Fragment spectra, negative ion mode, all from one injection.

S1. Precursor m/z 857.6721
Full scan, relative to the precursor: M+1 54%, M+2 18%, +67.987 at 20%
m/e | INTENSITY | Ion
168.0423 | 1201 | C4H11NO4P-
797.6514 | 10000 | C46H90N2O6P- (C2H4O2 lost)
Call: [M+HCOO]- of SM 42:2;O2, C47H93N2O6P. RT 542 s. Collision energy 35.

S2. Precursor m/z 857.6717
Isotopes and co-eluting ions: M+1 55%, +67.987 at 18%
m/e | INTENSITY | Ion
168.0422 | 1295 | C4H11NO4P-
797.6507 | 10000 | C46H90N2O6P- (C2H4O2 lost)
Call: [M+HCOO]- of SM 42:2;O2, C47H93N2O6P. RT 545 s. Collision energy 35.

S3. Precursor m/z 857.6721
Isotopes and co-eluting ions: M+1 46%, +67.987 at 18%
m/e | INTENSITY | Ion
168.0420 | 1414 | C4H11NO4P-
797.6508 | 10000 | C46H90N2O6P- (C2H4O2 lost)
Call: [M+HCOO]- of SM 42:2;O2, C47H93N2O6P. RT 547 s. Collision energy 35.

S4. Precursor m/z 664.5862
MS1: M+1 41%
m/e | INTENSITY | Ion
90.1260 | 300 | 
237.2203 | 333 | 
347.3302 | 587 | C24H43O-
358.1445 | 326 | 
362.3416 | 1020 | C24H44NO-
390.3725 | 2321 | C26H48NO-
435.4138 | 313 | 
510.2852 | 350 | 
586.5547 | 347 | 
588.5701 | 424 | C39H74NO2- (C2H4O3 lost)
618.5813 | 10000 | C40H76NO3- (CH2O2 lost)
Call: Ion formula C41H78NO5-; adduct and structure open. Likely class: Sphingolipids. RT 554 s. Collision energy 35.

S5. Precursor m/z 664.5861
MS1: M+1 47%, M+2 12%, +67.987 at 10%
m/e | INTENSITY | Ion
88.0507 | 432 | 
168.1516 | 418 | 
186.9817 | 454 | 
209.1908 | 494 | C14H25O-
362.3412 | 684 | C24H44NO-
390.3727 | 1432 | C26H48NO-
618.5811 | 10000 | C40H76NO3- (CH2O2 lost)
Call: Ion formula C41H78NO5-; adduct and structure open. Likely class: Sphingolipids. RT 557 s. Collision energy 35.

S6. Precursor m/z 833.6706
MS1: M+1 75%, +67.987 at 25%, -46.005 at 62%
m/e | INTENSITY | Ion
112.9850 | 555 | 
116.9097 | 392 | 
131.0770 | 378 | 
136.1083 | 434 | 
143.8918 | 392 | 
168.0423 | 1378 | C4H11NO4P-
197.1982 | 474 | 
282.2988 | 630 | 
508.3167 | 605 | 
552.1152 | 585 | 
621.6419 | 584 | 
655.5493 | 4263 | 
773.6512 | 10000 | C44H90N2O6P- (C2H4O2 lost)
787.4489 | 1719 | 
787.6472 | 1547 | 
Call: sphingomyelin; SM 40:0;O2; C45H93N2O6P; [M+HCOO]-. RT 557 s. Collision energy 35.

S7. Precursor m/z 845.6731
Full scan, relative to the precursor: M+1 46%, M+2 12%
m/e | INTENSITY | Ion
168.0419 | 1277 | C4H11NO4P-
785.6508 | 10000 | C45H90N2O6P- (C2H4O2 lost)
Call: [M+HCOO]- of SM 41:1;O2, C46H93N2O6P (rule-based lipid annotation). Only the total of carbons and double bonds is known. RT 558 s. Collision energy 35.

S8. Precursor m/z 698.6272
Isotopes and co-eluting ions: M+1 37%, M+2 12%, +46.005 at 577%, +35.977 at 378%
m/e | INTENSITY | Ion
118.0509 | 748 | C4H8NO3-
267.2329 | 837 | C17H31O2-
271.3387 | 574 | 
303.0885 | 624 | 
359.2244 | 605 | 
374.2925 | 2598 | C20H40NO5-
519.6871 | 818 | 
698.6328 | 10000 | C42H84NO6- (precursor)
Call: Ion formula C42H84NO6-; adduct and structure open. Likely class: Sphingolipids. This ion alone may not settle the call. RT 561 s. Collision energy 35.

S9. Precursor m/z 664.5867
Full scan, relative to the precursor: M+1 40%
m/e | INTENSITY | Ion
235.2054 | 504 | C16H27O-
321.3149 | 465 | C22H41O-
362.3420 | 341 | 
364.3565 | 1827 | C24H46NO-
570.5577 | 321 | 
618.5807 | 10000 | C40H76NO3- (CH2O2 lost)
Call: Ion formula C41H78NO5-; adduct and structure open. RT 563 s. Collision energy 35.

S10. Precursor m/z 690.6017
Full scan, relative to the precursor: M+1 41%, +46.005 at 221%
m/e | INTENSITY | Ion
174.9556 | 343 | 
235.2051 | 430 | C16H27O-
237.2204 | 382 | 
347.3308 | 427 | C24H43O-
388.3564 | 1570 | C26H46NO-
390.3722 | 1597 | C26H48NO-
596.5739 | 379 | 
612.5712 | 342 | 
614.5836 | 490 | C41H76NO2- (C2H4O3 lost)
644.3859 | 457 | 
644.5082 | 306 | 
644.5961 | 10000 | C42H78NO3- (CH2O2 lost)
Call: Ion formula C43H80NO5-; adduct and structure open. RT 564 s. Collision energy 35.

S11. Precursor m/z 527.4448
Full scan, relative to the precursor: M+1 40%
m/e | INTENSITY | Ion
89.0165 | 613 | 
105.9456 | 496 | 
132.1101 | 789 | 
132.1160 | 1338 | 
229.1584 | 1111 | C16H21O-
230.1622 | 757 | 
231.1740 | 3303 | C16H23O-
232.1774 | 3760 | 
257.1534 | 10000 | C17H21O2-
258.1566 | 9639 | 
275.1633 | 2534 | C17H23O3-
276.1673 | 2751 | 
392.2341 | 638 | 
409.0846 | 535 | 
450.3260 | 536 | 
471.9101 | 645 | 
482.2825 | 624 | 
513.6198 | 532 | 
Call: Likely formula C35H60O3 ([M-H]-, ion C35H59O3-). RT 564 s. Collision energy 35.
Chance of each structure for C35H60O3 [M-H]-: CCCCCCCCCCCCCCCCCCOC(=O)C=Cc1cc(C(C)(C)C)c(O)c(C(C)(C)C)c1 0.43; octadecyl 2-(3,5-ditert-butyl-2-hydroxyphenyl)prop-2-enoate, C=C(C(=O)OCCCCCCCCCCCCCCCCCC)c1cc(C(C)(C)C)cc(C(C)(C)C)c1O 0.05; not listed 0.52

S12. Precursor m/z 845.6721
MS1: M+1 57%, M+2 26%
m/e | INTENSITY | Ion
168.0419 | 1757 | C4H11NO4P-
367.2325 | 316 | 
785.6508 | 10000 | C45H90N2O6P- (C2H4O2 lost)
Call: SM 41:1;O2, C46H93N2O6P, [M+HCOO]-; sphingomyelin by its class-specific fragments. Only the total of carbons and double bonds is known. RT 565 s. Collision energy 35.

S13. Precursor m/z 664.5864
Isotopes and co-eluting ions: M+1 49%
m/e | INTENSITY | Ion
110.9129 | 783 | 
114.9271 | 857 | 
253.8229 | 775 | 
364.3576 | 1874 | C24H46NO-
440.2767 | 806 | 
451.3532 | 834 | 
588.5701 | 1196 | C39H74NO2- (C2H4O3 lost)
618.5817 | 10000 | C40H76NO3- (CH2O2 lost)
Call: Ion formula C41H78NO5-; adduct and structure open. RT 566 s. Collision energy 35.

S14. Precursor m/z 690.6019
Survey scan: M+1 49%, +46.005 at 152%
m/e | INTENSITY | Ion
81.9510 | 411 | 
140.0470 | 437 | 
176.0926 | 435 | C7H14NO4-
217.9771 | 402 | 
237.2204 | 524 | C16H29O-
388.3569 | 1681 | C26H46NO-
390.3717 | 1029 | C26H48NO-
554.3359 | 594 | 
614.5829 | 616 | C41H76NO2- (C2H4O3 lost)
632.5619 | 490 | C40H74NO4- (C3H6O lost)
644.5963 | 10000 | C42H78NO3- (CH2O2 lost)
Call: Ion formula C43H80NO5-; adduct and structure open. RT 567 s. Collision energy 35.

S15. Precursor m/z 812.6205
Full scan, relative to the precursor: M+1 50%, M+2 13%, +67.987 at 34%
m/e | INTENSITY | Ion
87.0471 | 571 | 
112.9849 | 10000 | C2H2NaO4-
208.0537 | 814 | 
231.1716 | 884 | C14H24NaO-
238.1222 | 1033 | 
374.2876 | 1306 | C20H40NO5-
548.6312 | 1017 | 
595.0625 | 1065 | 
648.3335 | 1190 | 
698.6266 | 2744 | C42H84NO6-
Call: Ion formula C44H87NNaO10-; adduct and structure open. This ion alone may not settle the call. RT 567 s. Collision energy 35.

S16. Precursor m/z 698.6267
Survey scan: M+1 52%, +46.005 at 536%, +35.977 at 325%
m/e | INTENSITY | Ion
85.0550 | 425 | 
99.0296 | 364 | 
109.9795 | 344 | 
118.0510 | 684 | C4H8NO3-
130.0505 | 663 | C5H8NO3-
267.2325 | 759 | C17H31O2-
339.7675 | 422 | 
370.0234 | 405 | 
374.2924 | 2905 | C20H40NO5-
384.3493 | 1373 | C23H46NO3-
518.3427 | 443 | 
528.3400 | 389 | 
652.6223 | 418 | C41H82NO4- (CH2O2 lost)
698.6337 | 10000 | C42H84NO6- (precursor)
Call: Ion formula C42H84NO6-; adduct and structure open. Likely class: Sphingolipids. This ion alone may not settle the call. RT 567 s. Collision energy 35.

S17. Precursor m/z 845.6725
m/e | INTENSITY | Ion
109.8902 | 777 | 
147.0511 | 1036 | 
168.0422 | 1193 | C4H11NO4P-
186.0032 | 1220 | 
245.1443 | 1155 | 
259.1042 | 1362 | C7H20N2O6P-
482.8973 | 1437 | 
482.9420 | 1182 | 
757.3070 | 1276 | 
785.6501 | 10000 | C45H90N2O6P- (C2H4O2 lost)
806.9408 | 1298 | 
843.5917 | 1453 | 
Call: Lipid: SM 41:1;O2 (C46H93N2O6P, [M+HCOO]-). RT 568 s. Collision energy 35.

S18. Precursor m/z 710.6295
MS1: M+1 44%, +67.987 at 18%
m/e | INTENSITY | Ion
104.0105 | 652 | 
112.9859 | 893 | 
392.3910 | 740 | C26H50NO-
406.3700 | 871 | C26H48NO2-
408.3852 | 1060 | C26H50NO2-
420.3858 | 1027 | C27H50NO2-
561.5584 | 703 | C38H73O2-
584.5370 | 839 | 
606.9208 | 707 | 
664.6280 | 10000 | C42H82NO4- (CH2O2 lost)
Call: Ion formula C43H84NO6-; adduct and structure open. RT 568 s. Collision energy 35.

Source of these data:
Species: Homo sapiens
Acquired on: Obitrap ID-X Tribrid
Sample metadata: material: tibial bone; method: HILIC, negative ESI, metabolomics; clinical group: deceased body donor; time: 834 days post-mortem; decomposition stage: Skeletonised
Study: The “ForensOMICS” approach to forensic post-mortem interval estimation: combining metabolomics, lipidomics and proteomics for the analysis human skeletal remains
